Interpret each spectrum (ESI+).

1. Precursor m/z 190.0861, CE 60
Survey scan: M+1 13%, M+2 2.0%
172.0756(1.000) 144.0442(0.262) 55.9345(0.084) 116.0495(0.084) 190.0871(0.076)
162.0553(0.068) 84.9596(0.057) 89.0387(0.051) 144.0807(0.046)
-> C11H12NO2+; most likely C11H11NO2 as [M+H]+. No structure assigned. (p = 0.98). tR 3.0 min.
Peak formulas, by exact mass: 190.0871: C11H12NO2+ precursor; 172.0756: C11H10NO+ loss of H2O; 162.0553: C9H8NO2+ loss of C2H4; 144.0807: C10H10N+ loss of CH2O2; 144.0442: C9H6NO+ loss of C2H6O; 116.0495: C8H6N+ loss of C3H6O2; 89.0387: C7H5+ loss of C4H7NO2

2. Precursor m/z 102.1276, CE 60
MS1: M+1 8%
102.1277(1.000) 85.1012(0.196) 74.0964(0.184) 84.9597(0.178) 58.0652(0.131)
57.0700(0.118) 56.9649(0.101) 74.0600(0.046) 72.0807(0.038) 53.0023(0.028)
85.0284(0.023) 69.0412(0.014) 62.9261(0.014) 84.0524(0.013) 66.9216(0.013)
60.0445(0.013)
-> C6H16N+; most likely C6H15N as [M+H]+. No structure assigned. Class: Organonitrogen compounds. (p = 0.96). tR 3.0 min.
Chance of each structure for C6H15N [M+H]+: Triethylamine, CCN(CC)CC: 0.42; other: 0.58
Peak formulas, by exact mass: 102.1277: C6H16N+ precursor; 85.1012: C6H13+ loss of NH3; 74.0964: C4H12N+ loss of C2H4; 72.0807: C4H10N+ loss of C2H6; 58.0652: C3H8N+ loss of C3H8; 57.0700: C4H9+ loss of C2H7N

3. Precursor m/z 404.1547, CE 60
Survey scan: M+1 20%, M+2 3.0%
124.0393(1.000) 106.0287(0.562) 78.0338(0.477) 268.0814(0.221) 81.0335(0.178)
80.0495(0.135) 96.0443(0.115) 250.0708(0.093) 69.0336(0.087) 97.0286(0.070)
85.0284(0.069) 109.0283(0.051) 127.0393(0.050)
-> Ion formula C17H26NO10+; adduct and structure open. (p = 0.98). tR 3.1 min.
Peak formulas, by exact mass: 268.0814: C12H14NO6+ loss of C5H12O4; 127.0393: C6H7O3+; 124.0393: C6H6NO2+; 109.0283: C6H5O2+; 106.0287: C6H4NO+; 97.0286: C5H5O2+; 96.0443: C5H6NO+; 85.0284: C4H5O2+; 81.0335: C5H5O+; 80.0495: C5H6N+; 78.0338: C5H4N+; 69.0336: C4H5O+

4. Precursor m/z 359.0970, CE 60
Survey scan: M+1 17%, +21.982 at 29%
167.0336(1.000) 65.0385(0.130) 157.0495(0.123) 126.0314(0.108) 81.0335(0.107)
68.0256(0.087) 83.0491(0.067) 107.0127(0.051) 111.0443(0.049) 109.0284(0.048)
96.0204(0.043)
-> C15H19O10+; most likely C15H18O10 as [M+H]+. No structure assigned. Class: Organooxygen compounds. (p = 0.93). tR 3.1 min.
Peak formulas, by exact mass: 167.0336: C8H7O4+ loss of C7H12O6; 157.0495: C7H9O4+; 126.0314: C6H6O3+•; 111.0443: C6H7O2+; 109.0284: C6H5O2+; 83.0491: C5H7O+; 81.0335: C5H5O+; 65.0385: C5H5+

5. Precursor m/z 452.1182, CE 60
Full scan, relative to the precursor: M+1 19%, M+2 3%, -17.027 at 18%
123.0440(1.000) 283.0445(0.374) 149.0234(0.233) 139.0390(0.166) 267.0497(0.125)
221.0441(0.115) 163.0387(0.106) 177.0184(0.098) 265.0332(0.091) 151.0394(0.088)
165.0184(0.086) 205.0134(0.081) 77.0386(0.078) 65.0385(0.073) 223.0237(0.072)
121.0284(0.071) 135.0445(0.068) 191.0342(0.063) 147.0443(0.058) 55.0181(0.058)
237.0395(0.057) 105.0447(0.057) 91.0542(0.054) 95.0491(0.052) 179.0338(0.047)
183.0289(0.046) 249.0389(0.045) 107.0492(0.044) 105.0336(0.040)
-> Ion formula C20H22NO11+; adduct and structure open. (p = 0.99). tR 3.1 min.
Peak formulas, by exact mass: 283.0445: C12H11O8+ loss of C8H11NO3; 267.0497: C12H11O7+ loss of C8H11NO4; 265.0332: C12H9O7+ loss of C8H13NO4; 249.0389: C12H9O6+; 237.0395: C11H9O6+; 223.0237: C10H7O6+; 221.0441: C11H9O5+; 191.0342: C10H7O4+; 183.0289: C8H7O5+; 179.0338: C9H7O4+; 177.0184: C9H5O4+; 165.0184: C8H5O4+; 163.0387: C9H7O3+; 151.0394: C8H7O3+; 149.0234: C8H5O3+; 147.0443: C9H7O2+; 139.0390: C7H7O3+; 135.0445: C8H7O2+; 123.0440: C7H7O2+; 121.0284: C7H5O2+; 107.0492: C7H7O+; 105.0336: C7H5O+; 95.0491: C6H7O+; 91.0542: C7H7+; 77.0386: C6H5+; 65.0385: C5H5+; 55.0181: C3H3O+

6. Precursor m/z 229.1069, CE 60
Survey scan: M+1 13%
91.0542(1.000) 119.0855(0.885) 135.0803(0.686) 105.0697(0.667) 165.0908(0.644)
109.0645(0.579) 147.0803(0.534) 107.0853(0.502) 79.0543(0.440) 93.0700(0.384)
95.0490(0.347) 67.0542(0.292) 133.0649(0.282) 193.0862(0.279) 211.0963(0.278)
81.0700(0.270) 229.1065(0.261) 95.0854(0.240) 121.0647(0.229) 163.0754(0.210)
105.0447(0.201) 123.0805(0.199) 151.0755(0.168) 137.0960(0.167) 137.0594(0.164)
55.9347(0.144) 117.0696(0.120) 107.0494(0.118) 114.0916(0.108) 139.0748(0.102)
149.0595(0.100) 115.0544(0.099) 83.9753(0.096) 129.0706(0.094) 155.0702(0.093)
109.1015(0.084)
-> C11H17O5+; most likely C11H16O5 as [M+H]+. No structure assigned. (p = 0.91). tR 3.1 min.
Peak formulas, by exact mass: 229.1065: C11H17O5+ precursor; 211.0963: C11H15O4+ loss of H2O; 193.0862: C11H13O3+ loss of 2 H2O; 165.0908: C10H13O2+ loss of CH2O2 + H2O; 163.0754: C10H11O2+ loss of CH6O3; 155.0702: C8H11O3+ loss of C3H6O2; 151.0755: C9H11O2+ loss of C2H6O3; 149.0595: C9H9O2+ loss of C2H8O3; 147.0803: C10H11O+ loss of CH6O4; 139.0748: C8H11O2+ loss of C3H6O3; 137.0960: C9H13O+ loss of C2H4O4; 137.0594: C8H9O2+ loss of C3H8O3; 135.0803: C9H11O+ loss of C2H6O4; 133.0649: C9H9O+ loss of C2H8O4; 129.0706: C10H9+ loss of CH8O5; 123.0805: C8H11O+ loss of C3H6O4; 121.0647: C8H9O+ loss of C3H8O4; 119.0855: C9H11+ loss of C2H6O5; 117.0696: C9H9+ loss of C2H8O5; 115.0544: C9H7+ loss of C2H10O5; 109.1015: C8H13+ loss of C3H4O5; 109.0645: C7H9O+ loss of C4H8O4; 107.0853: C8H11+ loss of C3H6O5; 107.0494: C7H7O+ loss of C4H10O4; 105.0697: C8H9+ loss of C3H8O5; 95.0854: C7H11+ loss of C4H6O5; 95.0490: C6H7O+ loss of C5H10O4; 93.0700: C7H9+ loss of C4H8O5; 91.0542: C7H7+ loss of C4H10O5; 81.0700: C6H9+ loss of C5H8O5; 79.0543: C6H7+ loss of C5H10O5; 67.0542: C5H7+ loss of C6H10O5

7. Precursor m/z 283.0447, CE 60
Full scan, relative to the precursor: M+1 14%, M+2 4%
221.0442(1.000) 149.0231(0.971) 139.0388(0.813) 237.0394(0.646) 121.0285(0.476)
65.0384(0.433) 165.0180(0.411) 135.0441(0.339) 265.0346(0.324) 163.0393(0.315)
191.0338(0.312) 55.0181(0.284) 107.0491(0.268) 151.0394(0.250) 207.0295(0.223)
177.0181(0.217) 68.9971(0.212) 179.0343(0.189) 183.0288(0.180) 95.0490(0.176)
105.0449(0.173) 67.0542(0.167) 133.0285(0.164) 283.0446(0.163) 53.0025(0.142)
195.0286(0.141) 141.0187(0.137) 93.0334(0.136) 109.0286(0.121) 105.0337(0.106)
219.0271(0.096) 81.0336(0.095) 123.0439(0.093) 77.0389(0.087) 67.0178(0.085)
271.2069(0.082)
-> Ion formula C12H11O8+; adduct and structure open. (p = 0.98) Possibly an in-source product of scan 5. tR 3.1 min.
Peak formulas, by exact mass: 283.0446: C12H11O8+ precursor; 265.0346: C12H9O7+ loss of H2O; 237.0394: C11H9O6+ loss of CH2O2; 221.0442: C11H9O5+ loss of CH2O3; 207.0295: C10H7O5+ loss of C2H4O3; 195.0286: C9H7O5+ loss of C3H4O3; 191.0338: C10H7O4+ loss of C2H4O4; 183.0288: C8H7O5+ loss of C4H4O3; 179.0343: C9H7O4+ loss of C3H4O4; 177.0181: C9H5O4+ loss of C3H6O4; 165.0180: C8H5O4+ loss of C4H6O4; 163.0393: C9H7O3+ loss of C3H4O5; 151.0394: C8H7O3+ loss of C4H4O5; 149.0231: C8H5O3+ loss of C4H6O5; 141.0187: C6H5O4+ loss of C6H6O4; 139.0388: C7H7O3+ loss of C5H4O5; 135.0441: C8H7O2+ loss of C4H4O6; 133.0285: C8H5O2+ loss of C4H6O6; 123.0439: C7H7O2+ loss of C5H4O6; 121.0285: C7H5O2+ loss of C5H6O6; 109.0286: C6H5O2+ loss of C6H6O6; 107.0491: C7H7O+ loss of C5H4O7; 105.0337: C7H5O+ loss of C5H6O7; 95.0490: C6H7O+ loss of C6H4O7; 93.0334: C6H5O+ loss of C6H6O7; 81.0336: C5H5O+; 77.0389: C6H5+; 68.9971: C3HO2+; 67.0542: C5H7+; 67.0178: C4H3O+; 65.0384: C5H5+; 55.0181: C3H3O+; 53.0025: C3HO+

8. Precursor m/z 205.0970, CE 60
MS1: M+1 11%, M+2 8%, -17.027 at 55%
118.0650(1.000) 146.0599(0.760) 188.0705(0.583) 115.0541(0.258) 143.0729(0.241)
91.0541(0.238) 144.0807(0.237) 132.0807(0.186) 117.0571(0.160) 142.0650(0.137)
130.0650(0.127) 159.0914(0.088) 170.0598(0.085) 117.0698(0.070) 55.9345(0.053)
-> [M+H]+, C11H12N2O2, NC(Cc1c[nH]c2ccccc12)C(=O)O, Tryptophan [level 2]. (Organoheterocyclic compounds > Indoles and derivatives). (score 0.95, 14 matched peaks). tR 3.1 min.
Peak formulas, by exact mass: 188.0705: C11H10NO2+ loss of NH3; 170.0598: C11H8NO+ loss of H2O + NH3; 159.0914: C10H11N2+ tryptophan immonium; 146.0599: C9H8NO+ loss of C2H5NO; 144.0807: C10H10N+ loss of CH3NO2; 143.0729: C10H9N+•; 142.0650: C10H8N+ loss of CH5NO2; 132.0807: C9H10N+ (*Cc1c[nH]c2ccccc12); 130.0650: C9H8N+ indolylmethyl (quinolinium); 118.0650: C8H8N+ (*c1c[nH]c2ccccc12); 117.0698: C9H9+ loss of C2H4N2O2; 117.0571: C8H7N+•; 115.0541: C9H7+ loss of C2H6N2O2; 91.0541: C7H7+ loss of C4H6N2O2

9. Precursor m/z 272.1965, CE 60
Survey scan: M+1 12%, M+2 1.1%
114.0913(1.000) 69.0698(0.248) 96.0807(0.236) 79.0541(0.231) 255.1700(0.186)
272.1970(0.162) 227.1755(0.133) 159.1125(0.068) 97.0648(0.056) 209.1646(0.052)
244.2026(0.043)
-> C13H26N3O3+; most likely C13H25N3O3 as [M+H]+. No structure assigned. (p = 0.75). tR 3.1 min.
Chance of each structure for C13H25N3O3 [M+H]+: NC(=O)CCCCCNC(=O)CCCCCNC=O (in silico): 0.12; other: 0.88
Peak formulas, by exact mass: 272.1970: C13H26N3O3+ precursor; 255.1700: C13H23N2O3+ loss of NH3; 244.2026: C12H26N3O2+ loss of CO; 227.1755: C12H23N2O2+ loss of CH3NO; 209.1646: C12H21N2O+ loss of CH5NO2; 159.1125: C7H15N2O2+ loss of C6H11NO; 114.0913: C6H12NO+ loss of C7H14N2O2; 97.0648: C6H9O+ loss of C7H17N3O2; 96.0807: C6H10N+ loss of C7H16N2O3; 79.0541: C6H7+ loss of C7H19N3O3; 69.0698: C5H9+

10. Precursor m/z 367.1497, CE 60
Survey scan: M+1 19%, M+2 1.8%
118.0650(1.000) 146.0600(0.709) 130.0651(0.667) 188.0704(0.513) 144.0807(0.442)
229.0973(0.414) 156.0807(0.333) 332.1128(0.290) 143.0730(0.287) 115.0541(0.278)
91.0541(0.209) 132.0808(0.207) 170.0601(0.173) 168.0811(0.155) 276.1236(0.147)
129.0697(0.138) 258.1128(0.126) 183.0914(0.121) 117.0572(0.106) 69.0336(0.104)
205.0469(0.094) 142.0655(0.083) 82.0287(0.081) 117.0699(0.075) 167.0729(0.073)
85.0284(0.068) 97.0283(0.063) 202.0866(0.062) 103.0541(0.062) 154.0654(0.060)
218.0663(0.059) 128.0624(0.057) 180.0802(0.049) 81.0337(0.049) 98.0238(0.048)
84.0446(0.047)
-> C17H22N2O7, [M+H]+: 1-beta-D-Glucopyranosyl-L-tryptophan or an isomer (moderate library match). NC(Cc1cn(C2OC(CO)C(O)C(O)C2O)c2ccccc12)C(=O)O. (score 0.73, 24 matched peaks). tR 3.1 min.
Peak formulas, by exact mass: 332.1128: C17H18NO6+ loss of H2O + NH3; 276.1236: C15H18NO4+ loss of C2H5NO3; 258.1128: C15H16NO3+ loss of C2H7NO4; 229.0973: C13H13N2O2+ loss of C4H10O5; 218.0663: C8H12NO6+ loss of C9H11NO; 202.0866: C12H12NO2+ loss of C5H11NO5; 188.0704: C11H10NO2+ loss of C6H13NO5; 183.0914: C12H11N2+ loss of C5H12O7; 180.0802: C13H10N+ loss of C4H13NO7; 170.0601: C11H8NO+ loss of C6H15NO6; 168.0811: C12H10N+ loss of C5H13NO7; 156.0807: C11H10N+; 146.0600: C9H8NO+; 144.0807: C10H10N+; 143.0730: C10H9N+•; 132.0808: C9H10N+; 130.0651: C9H8N+; 129.0697: C10H9+; 118.0650: C8H8N+; 85.0284: C4H5O2+

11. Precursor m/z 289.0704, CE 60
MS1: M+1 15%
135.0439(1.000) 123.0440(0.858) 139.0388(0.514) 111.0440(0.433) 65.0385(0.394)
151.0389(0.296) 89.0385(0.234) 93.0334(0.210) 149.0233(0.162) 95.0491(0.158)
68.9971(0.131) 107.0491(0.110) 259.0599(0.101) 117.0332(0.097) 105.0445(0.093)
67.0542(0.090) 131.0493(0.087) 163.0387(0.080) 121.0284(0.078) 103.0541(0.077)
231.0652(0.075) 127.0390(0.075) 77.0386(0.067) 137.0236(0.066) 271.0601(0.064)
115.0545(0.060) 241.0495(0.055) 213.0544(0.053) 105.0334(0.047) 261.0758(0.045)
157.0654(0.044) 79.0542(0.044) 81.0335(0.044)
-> C15H13O6+; most likely C15H12O6 as [M+H]+. No structure assigned. (p = 0.99). tR 3.2 min.
Chance of each structure for C15H12O6 [M+H]+: 2-(3,4-dihydroxyphenyl)-2H-chromene-3,5,7-triol, OC1=Cc2c(O)cc(O)cc2OC1c1ccc(O)c(O)c1: 0.11; O=C1Oc2cc(O)cc(O)c2CC1c1ccc(O)cc1O: 0.03; 2-(2,6-dihydroxyphenyl)-5,7-dihydroxy-4H-chromen-3-one, O=C1Cc2c(O)cc(O)cc2OC1c1c(O)cccc1O: 0.03; other: 0.83
Peak formulas, by exact mass: 271.0601: C15H11O5+ loss of H2O; 261.0758: C14H13O5+ loss of CO; 259.0599: C14H11O5+ loss of CH2O; 241.0495: C14H9O4+ loss of CH4O2; 231.0652: C13H11O4+ loss of C2H2O2; 213.0544: C13H9O3+ loss of C2H4O3; 163.0387: C9H7O3+ loss of C6H6O3; 157.0654: C11H9O+ loss of C4H4O5; 151.0389: C8H7O3+ loss of C7H6O3; 149.0233: C8H5O3+ loss of C7H8O3; 139.0388: C7H7O3+ loss of C8H6O3; 137.0236: C7H5O3+ loss of C8H8O3; 135.0439: C8H7O2+ loss of C7H6O4; 131.0493: C9H7O+ loss of C6H6O5; 127.0390: C6H7O3+ loss of C9H6O3; 123.0440: C7H7O2+ loss of C8H6O4; 121.0284: C7H5O2+ loss of C8H8O4; 117.0332: C8H5O+ loss of C7H8O5; 115.0545: C9H7+ loss of C6H6O6; 111.0440: C6H7O2+ loss of C9H6O4; 107.0491: C7H7O+ loss of C8H6O5; 105.0334: C7H5O+ loss of C8H8O5; 103.0541: C8H7+ loss of C7H6O6; 95.0491: C6H7O+ loss of C9H6O5; 93.0334: C6H5O+ loss of C9H8O5; 89.0385: C7H5+; 81.0335: C5H5O+; 79.0542: C6H7+; 77.0386: C6H5+; 68.9971: C3HO2+; 67.0542: C5H7+; 65.0385: C5H5+

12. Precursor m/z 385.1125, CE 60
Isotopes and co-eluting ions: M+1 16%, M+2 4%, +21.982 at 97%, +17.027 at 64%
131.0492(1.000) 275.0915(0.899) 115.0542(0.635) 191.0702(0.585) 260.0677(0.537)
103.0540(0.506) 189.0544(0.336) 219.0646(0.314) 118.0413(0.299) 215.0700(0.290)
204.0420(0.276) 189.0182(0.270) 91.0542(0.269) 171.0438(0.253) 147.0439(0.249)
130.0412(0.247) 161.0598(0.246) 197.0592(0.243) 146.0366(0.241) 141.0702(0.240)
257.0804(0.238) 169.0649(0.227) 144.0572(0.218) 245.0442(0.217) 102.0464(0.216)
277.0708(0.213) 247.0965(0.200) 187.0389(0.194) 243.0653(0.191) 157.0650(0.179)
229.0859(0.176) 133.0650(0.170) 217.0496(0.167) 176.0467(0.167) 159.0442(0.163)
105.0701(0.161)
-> Best ion formula, uncertain: C17H21O10+. (p = 0.77). tR 3.2 min.
Peak formulas, by exact mass: 277.0708: C14H13O6+ loss of C3H8O4; 275.0915: C15H15O5+ loss of C2H6O5; 260.0677: C14H12O5+•; 257.0804: C15H13O4+ loss of C2H8O6; 247.0965: C14H15O4+ loss of C3H6O6; 243.0653: C14H11O4+ loss of C3H10O6; 229.0859: C14H13O3+ loss of C3H8O7; 219.0646: C12H11O4+ loss of C5H10O6; 217.0496: C12H9O4+ loss of C5H12O6; 215.0700: C13H11O3+ loss of C4H10O7; 204.0420: C11H8O4+•; 197.0592: C13H9O2+ loss of C4H12O8; 191.0702: C11H11O3+ loss of C6H10O7; 189.0544: C11H9O3+ loss of C6H12O7; 187.0389: C11H7O3+ loss of C6H14O7; 176.0467: C10H8O3+•; 171.0438: C11H7O2+; 169.0649: C12H9O+; 161.0598: C10H9O2+; 159.0442: C10H7O2+; 157.0650: C11H9O+; 147.0439: C9H7O2+; 146.0366: C9H6O2+•; 144.0572: C10H8O+•; 141.0702: C11H9+; 133.0650: C9H9O+; 131.0492: C9H7O+; 130.0412: C9H6O+•; 118.0413: C8H6O+•; 115.0542: C9H7+; 105.0701: C8H9+; 103.0540: C8H7+; 102.0464: C8H6+•; 91.0542: C7H7+

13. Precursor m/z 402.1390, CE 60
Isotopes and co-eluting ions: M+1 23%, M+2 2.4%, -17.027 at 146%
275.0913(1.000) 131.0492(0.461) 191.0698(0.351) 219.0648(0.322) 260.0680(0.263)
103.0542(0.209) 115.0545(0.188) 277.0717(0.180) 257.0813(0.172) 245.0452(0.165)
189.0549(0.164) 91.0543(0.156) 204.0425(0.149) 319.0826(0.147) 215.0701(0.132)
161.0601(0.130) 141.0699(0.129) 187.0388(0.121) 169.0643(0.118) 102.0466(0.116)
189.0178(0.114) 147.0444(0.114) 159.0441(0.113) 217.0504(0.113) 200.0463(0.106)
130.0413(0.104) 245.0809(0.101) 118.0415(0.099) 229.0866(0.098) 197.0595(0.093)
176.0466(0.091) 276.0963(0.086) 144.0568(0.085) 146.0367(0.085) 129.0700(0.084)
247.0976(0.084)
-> C17H24NO10+; most likely C17H20O10 as [M+NH4]+. No structure assigned. (p = 0.78). tR 3.2 min.
Peak formulas, by exact mass: 275.0913: C15H15O5+ loss of C2H9NO5; 260.0680: C14H12O5+•; 257.0813: C15H13O4+ loss of C2H11NO6; 245.0809: C14H13O4+ loss of C3H11NO6; 229.0866: C14H13O3+ loss of C3H11NO7; 219.0648: C12H11O4+ loss of C5H13NO6; 215.0701: C13H11O3+ loss of C4H13NO7; 204.0425: C11H8O4+•; 200.0463: C12H8O3+•; 197.0595: C13H9O2+; 191.0698: C11H11O3+; 189.0549: C11H9O3+; 187.0388: C11H7O3+; 169.0643: C12H9O+; 161.0601: C10H9O2+; 159.0441: C10H7O2+; 147.0444: C9H7O2+; 141.0699: C11H9+; 131.0492: C9H7O+; 130.0413: C9H6O+•; 129.0700: C10H9+; 115.0545: C9H7+; 103.0542: C8H7+; 102.0466: C8H6+•; 91.0543: C7H7+

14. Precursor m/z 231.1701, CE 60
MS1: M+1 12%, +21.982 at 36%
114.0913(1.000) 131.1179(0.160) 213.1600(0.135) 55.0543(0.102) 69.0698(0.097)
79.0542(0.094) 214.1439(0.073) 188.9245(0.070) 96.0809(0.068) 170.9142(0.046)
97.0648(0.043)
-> Ion formula C11H23N2O3+; adduct and structure open. (p = 0.96). tR 3.2 min.
Chance of each structure for C11H22N2O3 [M+H]+: 6-(5-hydroxypentanoylamino)hexanamide, NC(=O)CCCCCNC(=O)CCCCO: 0.25; other: 0.75
Peak formulas, by exact mass: 214.1439: C11H20NO3+ loss of NH3; 213.1600: C11H21N2O2+ loss of H2O; 131.1179: C6H15N2O+ loss of C5H8O2; 114.0913: C6H12NO+ loss of C5H11NO2; 97.0648: C6H9O+ loss of C5H14N2O2; 96.0809: C6H10N+ loss of C5H13NO3; 79.0542: C6H7+ loss of C5H16N2O3; 69.0698: C5H9+ loss of C6H14N2O3; 55.0543: C4H7+ loss of C7H16N2O3

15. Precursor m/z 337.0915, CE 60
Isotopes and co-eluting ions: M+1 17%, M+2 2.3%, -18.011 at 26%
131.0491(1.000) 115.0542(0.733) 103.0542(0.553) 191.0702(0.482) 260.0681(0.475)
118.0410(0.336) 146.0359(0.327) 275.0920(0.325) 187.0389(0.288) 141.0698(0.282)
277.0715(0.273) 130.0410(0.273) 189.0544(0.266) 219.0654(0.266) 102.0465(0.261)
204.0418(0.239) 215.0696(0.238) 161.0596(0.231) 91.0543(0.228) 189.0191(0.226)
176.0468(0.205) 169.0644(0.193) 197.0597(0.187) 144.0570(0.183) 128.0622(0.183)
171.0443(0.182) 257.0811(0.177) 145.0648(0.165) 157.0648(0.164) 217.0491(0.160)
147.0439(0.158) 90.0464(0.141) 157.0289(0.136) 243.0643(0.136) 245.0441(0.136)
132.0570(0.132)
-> Ion formula C16H17O8+; adduct and structure open. (p = 0.99). tR 3.2 min.
Peak formulas, by exact mass: 275.0920: C15H15O5+ loss of CH2O3; 260.0681: C14H12O5+•; 257.0811: C15H13O4+ loss of CH4O4; 245.0441: C13H9O5+ loss of C3H8O3; 243.0643: C14H11O4+ loss of C2H6O4; 219.0654: C12H11O4+ loss of C4H6O4; 217.0491: C12H9O4+ loss of C4H8O4; 215.0696: C13H11O3+ loss of C3H6O5; 204.0418: C11H8O4+•; 197.0597: C13H9O2+ loss of C3H8O6; 191.0702: C11H11O3+ loss of C5H6O5; 189.0544: C11H9O3+ loss of C5H8O5; 187.0389: C11H7O3+ loss of C5H10O5; 176.0468: C10H8O3+•; 171.0443: C11H7O2+ loss of C5H10O6; 169.0644: C12H9O+ loss of C4H8O7; 161.0596: C10H9O2+ loss of C6H8O6; 157.0648: C11H9O+ loss of C5H8O7; 147.0439: C9H7O2+ loss of C7H10O6; 146.0359: C9H6O2+•; 145.0648: C10H9O+ loss of C6H8O7; 144.0570: C10H8O+•; 141.0698: C11H9+ loss of C5H8O8; 132.0570: C9H8O+•; 131.0491: C9H7O+; 130.0410: C9H6O+•; 128.0622: C10H8+•; 118.0410: C8H6O+•; 115.0542: C9H7+; 103.0542: C8H7+; 102.0465: C8H6+•; 91.0543: C7H7+; 90.0464: C7H6+•

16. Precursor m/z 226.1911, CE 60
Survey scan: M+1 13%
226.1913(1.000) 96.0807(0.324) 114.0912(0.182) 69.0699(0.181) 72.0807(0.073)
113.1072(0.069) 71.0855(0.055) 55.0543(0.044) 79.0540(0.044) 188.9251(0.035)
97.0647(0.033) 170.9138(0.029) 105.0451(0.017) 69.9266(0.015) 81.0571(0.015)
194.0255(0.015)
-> C12H24N3O+; most likely C12H23N3O as [M+H]+. No structure assigned. (p = 0.75). tR 3.2 min.
Peak formulas, by exact mass: 226.1913: C12H24N3O+ precursor; 114.0912: C6H12NO+ loss of C6H12N2; 113.1072: C6H13N2+ loss of C6H11NO; 105.0451: C6H5N2+ loss of C6H19NO; 97.0647: C6H9O+ loss of C6H15N3; 96.0807: C6H10N+ loss of C6H14N2O; 79.0540: C6H7+ loss of C6H17N3O; 72.0807: C4H10N+ loss of C8H14N2O; 71.0855: C5H11+ loss of C7H13N3O; 69.0699: C5H9+ loss of C7H15N3O; 55.0543: C4H7+ loss of C8H17N3O

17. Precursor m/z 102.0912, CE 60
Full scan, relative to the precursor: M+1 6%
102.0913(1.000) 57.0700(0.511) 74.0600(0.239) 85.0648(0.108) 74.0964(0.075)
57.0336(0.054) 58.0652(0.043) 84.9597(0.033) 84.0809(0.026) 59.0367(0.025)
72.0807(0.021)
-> Ion formula C5H12NO+; adduct and structure open. Class: Fatty Acyls. (p = 1.00). tR 3.2 min.
Peak formulas, by exact mass: 102.0913: C5H12NO+ precursor; 85.0648: C5H9O+ loss of NH3; 84.0809: C5H10N+ loss of H2O; 74.0964: C4H12N+ loss of CO; 74.0600: C3H8NO+ loss of C2H4; 72.0807: C4H10N+ loss of CH2O; 58.0652: C3H8N+ loss of C2H4O; 57.0700: C4H9+ loss of CH3NO; 57.0336: C3H5O+ loss of C2H7N

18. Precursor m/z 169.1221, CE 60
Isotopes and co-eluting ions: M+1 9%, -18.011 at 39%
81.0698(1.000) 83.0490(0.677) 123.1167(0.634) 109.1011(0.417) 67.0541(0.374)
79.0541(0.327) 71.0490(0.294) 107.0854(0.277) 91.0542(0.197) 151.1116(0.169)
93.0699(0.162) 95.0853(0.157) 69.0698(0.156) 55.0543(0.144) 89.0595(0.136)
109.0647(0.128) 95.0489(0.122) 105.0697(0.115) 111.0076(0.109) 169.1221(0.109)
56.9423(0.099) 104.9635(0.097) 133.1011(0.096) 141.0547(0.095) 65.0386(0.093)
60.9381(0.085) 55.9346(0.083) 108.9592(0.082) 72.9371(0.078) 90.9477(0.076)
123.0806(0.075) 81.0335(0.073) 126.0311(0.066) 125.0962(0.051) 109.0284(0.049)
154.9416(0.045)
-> Ion formula C10H17O2+; adduct and structure open. (p = 1.00). tR 3.3 min.
Peak formulas, by exact mass: 169.1221: C10H17O2+ precursor; 151.1116: C10H15O+ loss of H2O; 133.1011: C10H13+ loss of 2 H2O; 125.0962: C8H13O+ loss of C2H4O; 123.1167: C9H15+ loss of CH2O2; 123.0806: C8H11O+ loss of C2H6O; 109.1011: C8H13+ loss of C2H4O2; 109.0647: C7H9O+ loss of C3H8O; 107.0854: C8H11+ loss of C2H6O2; 105.0697: C8H9+ loss of C2H8O2; 95.0853: C7H11+ loss of C3H6O2; 95.0489: C6H7O+ loss of C4H10O; 93.0699: C7H9+ loss of C3H8O2; 91.0542: C7H7+ loss of C3H10O2; 83.0490: C5H7O+ loss of C5H10O; 81.0698: C6H9+ loss of C4H8O2; 81.0335: C5H5O+ loss of C5H12O; 79.0541: C6H7+ loss of C4H10O2; 71.0490: C4H7O+ loss of C6H10O; 69.0698: C5H9+ loss of C5H8O2; 67.0541: C5H7+ loss of C5H10O2; 65.0386: C5H5+ loss of C5H12O2; 55.0543: C4H7+ loss of C6H10O2

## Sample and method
Organism or sample type: Quercus ilex
MS platform: Thermo Q Exactive Orbitrap
Method: positive mode
Material: leaf
Time: day 12
Treatment: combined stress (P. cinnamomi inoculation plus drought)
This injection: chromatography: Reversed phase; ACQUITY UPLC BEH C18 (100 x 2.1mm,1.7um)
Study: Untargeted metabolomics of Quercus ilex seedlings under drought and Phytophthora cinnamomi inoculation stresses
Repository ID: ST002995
